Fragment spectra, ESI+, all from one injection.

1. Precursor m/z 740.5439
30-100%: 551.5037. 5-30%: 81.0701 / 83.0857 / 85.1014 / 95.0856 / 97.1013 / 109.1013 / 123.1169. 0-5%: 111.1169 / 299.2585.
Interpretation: Lipid: PG 32:0 (C38H75O10P, [M+NH4]+). Only the total of carbons and double bonds is known. Observed at 349 s.
Peak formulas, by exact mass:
- 551.5037: C35H67O4+
- 299.2585: C18H35O3+
- 123.1169: C9H15+
- 111.1169: C8H15+
- 109.1013: C8H13+
- 97.1013: C7H13+
- 95.0856: C7H11+
- 85.1014: C6H13+
- 83.0857: C6H11+
- 81.0701: C6H9+

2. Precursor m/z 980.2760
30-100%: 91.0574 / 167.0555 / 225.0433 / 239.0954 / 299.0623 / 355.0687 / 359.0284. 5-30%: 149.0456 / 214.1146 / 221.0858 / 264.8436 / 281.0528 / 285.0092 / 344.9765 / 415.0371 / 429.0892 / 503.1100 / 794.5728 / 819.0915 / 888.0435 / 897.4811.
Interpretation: Unassigned. Observed at 340 s.

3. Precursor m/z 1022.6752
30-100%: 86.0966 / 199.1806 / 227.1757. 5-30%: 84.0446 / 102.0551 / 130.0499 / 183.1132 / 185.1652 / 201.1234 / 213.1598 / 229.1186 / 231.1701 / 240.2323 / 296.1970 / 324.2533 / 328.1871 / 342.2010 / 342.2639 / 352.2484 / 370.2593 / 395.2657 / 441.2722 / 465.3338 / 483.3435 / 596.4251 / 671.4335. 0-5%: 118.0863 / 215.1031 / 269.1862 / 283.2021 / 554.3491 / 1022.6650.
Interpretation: C52H92N7O13+; most likely C52H91N7O13 as [M+H]+. No structure assigned. Class: Peptidomimetics. Observed at 347 s.
Peak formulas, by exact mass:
- 1022.6650: precursor
- 324.2533: C19H34NO3+
- 296.1970: C15H26N3O3+
- 283.2021: C15H27N2O3+
- 269.1862: C14H25N2O3+
- 240.2323: C15H30NO+
- 231.1701: C11H23N2O3+
- 229.1186: C10H17N2O4+
- 227.1757: C12H23N2O2+
- 213.1598: C11H21N2O2+
- 201.1234: C9H17N2O3+
- 199.1806: C11H23N2O+
- 185.1652: C10H21N2O+
- 183.1132: C9H15N2O2+
- 130.0499: C5H8NO3+
- 118.0863: C5H12NO2+
- 102.0551: C4H8NO2+
- 86.0966: C5H12N+
- 84.0446: C4H6NO+
Possible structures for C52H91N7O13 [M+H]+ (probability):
- 44% CC(C)CCCCCCCCCC1CC(=O)NC(CCC(=O)O)C(=O)NC(CC(C)C)C(=O)NC(CC(C)C)C(=O)NC(C(C)C)C(=O)NC(CC(=O)O)C(=O)NC(CC(C)C)C(=O)NC(C(C)C)C(=O)O1
- 12% CCC(C)CCCCCCCCC1CC(=O)NC(CCC(=O)O)C(=O)NC(CC(C)C)C(=O)NC(CC(C)C)C(=O)NC(C(C)C)C(=O)NC(CC(=O)O)C(=O)NC(CC(C)C)C(=O)NC(C(C)C)C(=O)O1
- 4% CCCCCCCCCCCCCC1OC(=O)C(CC(C)C)NC(=O)C(CC(C)C)NC(=O)C(CC(=O)O)NC(=O)C(C(C)C)NC(=O)C(CC(C)C)NC(=O)C(C(C)C)NC(=O)C(CCC(=O)O)NC1=O
- 40% something else

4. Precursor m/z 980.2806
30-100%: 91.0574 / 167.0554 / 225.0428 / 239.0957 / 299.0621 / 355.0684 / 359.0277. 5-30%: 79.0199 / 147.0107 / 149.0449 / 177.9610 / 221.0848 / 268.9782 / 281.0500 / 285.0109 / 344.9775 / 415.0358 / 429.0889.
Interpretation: Unknown. Observed at 345 s.

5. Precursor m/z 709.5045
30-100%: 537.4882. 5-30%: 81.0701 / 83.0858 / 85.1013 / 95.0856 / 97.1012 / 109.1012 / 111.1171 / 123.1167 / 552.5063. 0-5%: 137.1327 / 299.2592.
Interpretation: C37H74O10P+; most likely C37H73O10P as [M+H]+. No structure assigned. Observed at 335 s.
Peak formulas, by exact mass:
- 537.4882: C34H65O4+
- 299.2592: C18H35O3+
- 137.1327: C10H17+
- 123.1167: C9H15+
- 111.1171: C8H15+
- 109.1012: C8H13+
- 97.1012: C7H13+
- 95.0856: C7H11+
- 85.1013: C6H13+
- 83.0858: C6H11+
- 81.0701: C6H9+

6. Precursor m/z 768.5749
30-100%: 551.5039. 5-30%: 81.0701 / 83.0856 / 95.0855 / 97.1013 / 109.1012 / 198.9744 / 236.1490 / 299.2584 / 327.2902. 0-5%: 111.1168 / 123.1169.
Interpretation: Lipid: DGTS 37:7 (C47H77NO7, [M+H]+). Observed at 346 s.
Peak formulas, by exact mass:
- 551.5039: C35H67O4+
- 327.2902: C20H39O3+
- 299.2584: C18H35O3+
- 236.1490: C10H22NO5+
- 123.1169: C9H15+
- 111.1168: C8H15+
- 109.1012: C8H13+
- 97.1013: C7H13+
- 95.0855: C7H11+
- 83.0856: C6H11+
- 81.0701: C6H9+

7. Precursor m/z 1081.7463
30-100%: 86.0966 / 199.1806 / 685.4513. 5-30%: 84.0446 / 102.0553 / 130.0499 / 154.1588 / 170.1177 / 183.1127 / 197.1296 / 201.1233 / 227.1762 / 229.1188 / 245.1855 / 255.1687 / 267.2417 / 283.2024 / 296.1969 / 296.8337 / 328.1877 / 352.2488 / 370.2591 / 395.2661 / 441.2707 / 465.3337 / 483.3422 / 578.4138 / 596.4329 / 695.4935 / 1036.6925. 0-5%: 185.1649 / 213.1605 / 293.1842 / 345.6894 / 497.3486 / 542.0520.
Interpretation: C55H101N8O13+; most likely C55H97N7O13 as [M+NH4]+. No structure assigned. Observed at 350 s.
Peak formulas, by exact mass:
- 1036.6925: C53H94N7O13+ loss of C2H7N
- 296.1969: C15H26N3O3+
- 293.1842: C12H21N8O+
- 283.2024: C15H27N2O3+
- 255.1687: C9H19N8O+
- 245.1855: C12H25N2O3+
- 227.1762: C12H23N2O2+
- 213.1605: C11H21N2O2+
- 201.1233: C9H17N2O3+
- 199.1806: C11H23N2O+
- 197.1296: C10H17N2O2+
- 185.1649: C10H21N2O+
- 183.1127: C9H15N2O2+
- 170.1177: C9H16NO2+
- 154.1588: C10H20N+
- 130.0499: C5H8NO3+
- 102.0553: C4H8NO2+
- 86.0966: C5H12N+
- 84.0446: C4H6NO+

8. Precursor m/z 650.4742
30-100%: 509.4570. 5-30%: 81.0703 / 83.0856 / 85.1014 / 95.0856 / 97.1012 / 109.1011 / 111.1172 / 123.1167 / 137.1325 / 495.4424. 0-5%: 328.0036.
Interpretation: phosphatidylethanolamine; PE 29:0; C34H68NO8P; [M+H]+. Observed at 346 s.
Peak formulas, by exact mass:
- 509.4570: C32H61O4+
- 495.4424: C31H59O4+
- 137.1325: C10H17+
- 123.1167: C9H15+
- 111.1172: C8H15+
- 109.1011: C8H13+
- 97.1012: C7H13+
- 95.0856: C7H11+
- 85.1014: C6H13+
- 83.0856: C6H11+
- 81.0703: C6H9+

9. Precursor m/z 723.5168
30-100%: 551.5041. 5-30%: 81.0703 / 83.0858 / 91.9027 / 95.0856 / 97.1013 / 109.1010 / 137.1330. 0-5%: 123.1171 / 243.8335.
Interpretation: C38H76O10P+; most likely C38H75O10P as [M+H]+. No structure assigned. Class: Glycerophospholipids. Observed at 344 s.
Peak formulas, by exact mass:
- 551.5041: C35H67O4+
- 137.1330: C10H17+
- 123.1171: C9H15+
- 109.1010: C8H13+
- 97.1013: C7H13+
- 95.0856: C7H11+
- 83.0858: C6H11+
- 81.0703: C6H9+

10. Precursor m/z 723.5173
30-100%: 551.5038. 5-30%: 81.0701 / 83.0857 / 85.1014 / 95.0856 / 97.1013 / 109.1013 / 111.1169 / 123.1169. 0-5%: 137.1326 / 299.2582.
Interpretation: C38H76O10P+; most likely C38H75O10P as [M+H]+. No structure assigned. Class: Glycerophospholipids. Observed at 338 s.
Peak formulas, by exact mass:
- 551.5038: C35H67O4+
- 299.2582: C18H35O3+
- 137.1326: C10H17+
- 123.1169: C9H15+
- 111.1169: C8H15+
- 109.1013: C8H13+
- 97.1013: C7H13+
- 95.0856: C7H11+
- 85.1014: C6H13+
- 83.0857: C6H11+
- 81.0701: C6H9+

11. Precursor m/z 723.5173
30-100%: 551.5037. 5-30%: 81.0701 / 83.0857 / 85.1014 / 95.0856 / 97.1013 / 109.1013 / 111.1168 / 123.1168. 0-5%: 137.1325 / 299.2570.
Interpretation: C38H76O10P+; most likely C38H75O10P as [M+H]+. No structure assigned. Class: Glycerophospholipids. Observed at 350 s.
Peak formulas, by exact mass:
- 551.5037: C35H67O4+
- 299.2570: C18H35O3+
- 137.1325: C10H17+
- 123.1168: C9H15+
- 111.1168: C8H15+
- 109.1013: C8H13+
- 97.1013: C7H13+
- 95.0856: C7H11+
- 85.1014: C6H13+
- 83.0857: C6H11+
- 81.0701: C6H9+

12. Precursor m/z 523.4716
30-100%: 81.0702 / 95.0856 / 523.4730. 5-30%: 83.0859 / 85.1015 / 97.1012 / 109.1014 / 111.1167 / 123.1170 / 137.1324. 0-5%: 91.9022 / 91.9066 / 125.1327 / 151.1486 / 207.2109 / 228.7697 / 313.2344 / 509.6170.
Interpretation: Best ion formula, uncertain: C33H63O4+. Observed at 335 s.
Peak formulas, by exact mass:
- 523.4730: precursor
- 207.2109: C15H27+
- 151.1486: C11H19+
- 137.1324: C10H17+
- 125.1327: C9H17+
- 123.1170: C9H15+
- 111.1167: C8H15+
- 109.1014: C8H13+
- 97.1012: C7H13+
- 95.0856: C7H11+
- 85.1015: C6H13+
- 83.0859: C6H11+
- 81.0702: C6H9+

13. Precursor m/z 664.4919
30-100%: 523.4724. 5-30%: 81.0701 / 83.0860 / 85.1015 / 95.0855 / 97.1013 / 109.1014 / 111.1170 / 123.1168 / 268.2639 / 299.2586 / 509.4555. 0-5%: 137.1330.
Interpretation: Lipid: PE 30:0 (C35H70NO8P, [M+H]+). Observed at 345 s.
Peak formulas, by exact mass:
- 523.4724: C33H63O4+
- 509.4555: C32H61O4+
- 299.2586: C18H35O3+
- 268.2639: C17H34NO+
- 137.1330: C10H17+
- 123.1168: C9H15+
- 111.1170: C8H15+
- 109.1014: C8H13+
- 97.1013: C7H13+
- 95.0855: C7H11+
- 85.1015: C6H13+
- 83.0860: C6H11+
- 81.0701: C6H9+

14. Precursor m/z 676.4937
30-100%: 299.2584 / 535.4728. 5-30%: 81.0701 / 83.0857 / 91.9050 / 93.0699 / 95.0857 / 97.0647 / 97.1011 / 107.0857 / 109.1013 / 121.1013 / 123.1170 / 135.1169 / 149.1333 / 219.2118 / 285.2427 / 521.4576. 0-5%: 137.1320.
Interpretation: PE 31:1, C36H70NO8P, [M+H]+; phosphatidylethanolamine by its class-specific fragments. Observed at 340 s.
Peak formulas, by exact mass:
- 535.4728: C34H63O4+
- 521.4576: C33H61O4+
- 299.2584: C18H35O3+
- 285.2427: C17H33O3+
- 219.2118: C16H27+
- 149.1333: C11H17+
- 137.1320: C10H17+
- 135.1169: C10H15+
- 123.1170: C9H15+
- 121.1013: C9H13+
- 109.1013: C8H13+
- 107.0857: C8H11+
- 97.1011: C7H13+
- 97.0647: C6H9O+
- 95.0857: C7H11+
- 93.0699: C7H9+
- 83.0857: C6H11+
- 81.0701: C6H9+

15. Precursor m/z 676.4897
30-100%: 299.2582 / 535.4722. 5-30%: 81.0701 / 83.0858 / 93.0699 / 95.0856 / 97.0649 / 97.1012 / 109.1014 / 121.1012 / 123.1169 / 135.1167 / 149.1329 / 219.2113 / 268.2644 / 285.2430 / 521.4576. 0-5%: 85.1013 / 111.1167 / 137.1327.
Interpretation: PE 31:1, C36H70NO8P, [M+H]+; phosphatidylethanolamine by its class-specific fragments. Observed at 335 s.
Peak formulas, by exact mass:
- 535.4722: C34H63O4+
- 521.4576: C33H61O4+
- 299.2582: C18H35O3+
- 285.2430: C17H33O3+
- 268.2644: C17H34NO+
- 219.2113: C16H27+
- 149.1329: C11H17+
- 137.1327: C10H17+
- 135.1167: C10H15+
- 123.1169: C9H15+
- 121.1012: C9H13+
- 111.1167: C8H15+
- 109.1014: C8H13+
- 97.1012: C7H13+
- 97.0649: C6H9O+
- 95.0856: C7H11+
- 93.0699: C7H9+
- 85.1013: C6H13+
- 83.0858: C6H11+
- 81.0701: C6H9+

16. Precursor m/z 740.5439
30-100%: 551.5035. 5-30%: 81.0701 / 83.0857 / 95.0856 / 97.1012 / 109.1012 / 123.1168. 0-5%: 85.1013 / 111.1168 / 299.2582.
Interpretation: Fragments are those of a phosphatidylglycerol (or its isomer BMP). Mass fits PG 32:0, C38H75O10P, as [M+NH4]+. Observed at 338 s.
Peak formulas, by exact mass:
- 551.5035: C35H67O4+
- 299.2582: C18H35O3+
- 123.1168: C9H15+
- 111.1168: C8H15+
- 109.1012: C8H13+
- 97.1012: C7H13+
- 95.0856: C7H11+
- 85.1013: C6H13+
- 83.0857: C6H11+
- 81.0701: C6H9+

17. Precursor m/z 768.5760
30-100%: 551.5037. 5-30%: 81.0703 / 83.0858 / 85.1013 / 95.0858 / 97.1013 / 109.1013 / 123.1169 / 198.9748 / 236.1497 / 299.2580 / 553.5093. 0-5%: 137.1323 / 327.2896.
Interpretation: Level 3: DGTS 37:7 | C47H77NO7 | [M+H]+. Observed at 339 s.
Peak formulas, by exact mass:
- 551.5037: C35H67O4+
- 327.2896: C20H39O3+
- 299.2580: C18H35O3+
- 236.1497: C10H22NO5+
- 137.1323: C10H17+
- 123.1169: C9H15+
- 109.1013: C8H13+
- 97.1013: C7H13+
- 95.0858: C7H11+
- 85.1013: C6H13+
- 83.0858: C6H11+
- 81.0703: C6H9+

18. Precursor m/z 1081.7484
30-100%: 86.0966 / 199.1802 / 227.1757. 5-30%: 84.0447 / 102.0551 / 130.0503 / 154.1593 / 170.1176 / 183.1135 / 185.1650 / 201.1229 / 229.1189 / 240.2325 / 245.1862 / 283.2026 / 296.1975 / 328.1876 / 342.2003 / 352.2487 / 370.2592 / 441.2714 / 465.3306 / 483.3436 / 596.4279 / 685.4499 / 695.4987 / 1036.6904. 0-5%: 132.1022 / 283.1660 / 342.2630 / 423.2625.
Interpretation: C55H101N8O13+; most likely C55H97N7O13 as [M+NH4]+. No structure assigned. Class: Peptidomimetics. Observed at 350 s.
Peak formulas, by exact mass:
- 1036.6904: C53H94N7O13+ loss of C2H7N
- 296.1975: C15H26N3O3+
- 283.2026: C15H27N2O3+
- 245.1862: C12H25N2O3+
- 240.2325: C15H30NO+
- 227.1757: C12H23N2O2+
- 201.1229: C9H17N2O3+
- 199.1802: C11H23N2O+
- 185.1650: C10H21N2O+
- 183.1135: C9H15N2O2+
- 170.1176: C9H16NO2+
- 154.1593: C10H20N+
- 132.1022: C6H14NO2+
- 130.0503: C5H8NO3+
- 102.0551: C4H8NO2+
- 86.0966: C5H12N+
- 84.0447: C4H6NO+

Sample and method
Source: Bacillus subtilis
Mass spectrometer: Q Exactive
Preparation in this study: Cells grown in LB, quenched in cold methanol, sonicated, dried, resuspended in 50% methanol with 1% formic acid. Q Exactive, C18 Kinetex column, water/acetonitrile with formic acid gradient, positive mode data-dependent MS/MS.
Study design: Bacillus subtilis variants recovered before (pre-ST) and after (post-ST) coculture with the soil fungus Setophoma terrestris were profiled by LC-MS/MS. The study asks how the metabolome changed, notably lipopeptides, and what drives the gain of antifungal activity. Many runs here (Bsub4_N) are bioactivity-guided fractions.
Dataset: Bacillus-Fungus interaction IV
